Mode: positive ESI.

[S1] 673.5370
637.517:5 = C42H69O4+,430.373:8,429.374:18,373.275:25,357.279:8,
356.268:27,355.263:100 = C24H35O2+,338.254:9,337.252:20 = C24H33O+,310.261:7,
309.258:28,283.266:5,245.153:9 = C16H21O2+,227.181:6,227.143:12 = C16H19O+,
215.178:6 = C16H23+,201.162:6 = C15H21+,199.148:9 = C15H19+,173.132:5 = C13H17+,165.088:6,
161.130:5,159.116:9 = C12H15+,149.130:10,147.117:8 = C11H15+,145.100:17 = C11H13+,
119.086:6 = C9H11+,109.099:5,107.085:5 = C8H11+
Assignment: C42H73O6+; most likely C42H72O6 as [M+H]+. No structure assigned. Confidence 0.93. Retention time: 493 s.
Chance of each structure for C42H72O6 [M+H]+: CCCCCCC(O)CCCCCCCCCCC(=O)OC1CCC2(C)C(CCC3C2CC(=O)C2(C)C(C(C)CCC(=O)O)CCC32)C1 (in silico), p=0.09; CCCCCCCCC=CCCCCCCCC(=O)OC1CCC2(C)C(C1)CC(O)C1C2CC(O)C2(C)C(C(C)CCC(=O)O)CCC12, p=0.07; not listed, p=0.84

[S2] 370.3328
324.323:8 = C21H42NO+,243.208:4,229.193:7,221.225:7 = C16H29+,189.165:16,
182.975:7,171.123:10,163.150:13,161.136:8,153.931:8,
147.117:9,133.110:9,132.102:54 = C6H14NO2+,131.081:10,130.999:10,
121.100:8 = C9H13+,119.090:11,111.082:8,109.101:7 = C8H13+,105.065:10,
93.069:9 = C7H9+,87.098:5,86.096:100 = C5H12N+,79.060:11
Assignment: Composition C22H44NO3+; not identified further. Confidence 0.90. Retention time: 409 s.

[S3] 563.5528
283.283:16,282.279:100 = C18H36NO+,265.254:13,247.240:5 = C18H31+,97.101:5 = C7H13+,
83.085:4 = C6H11+
Assignment: Composition C36H71N2O2+; not identified further. Confidence 1.00. Retention time: 384 s.

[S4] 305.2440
305.243:100 = precursor,298.188:1,287.099:1,265.249:2,247.240:1 = C18H31+,
137.131:1 = C10H17+
Assignment: Composition C18H34NaO2+; not identified further. This ion alone may not settle the call. Confidence 0.95. Retention time: 419 s.

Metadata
Organism or sample type: Homo sapiens
Acquired on: maXis
Sample metadata: method: reverse phase C18, ESI positive, maXis II; clinical group: healthy; extract: methanol-water (1:1); material: feces
Dataset: twin study
Accession: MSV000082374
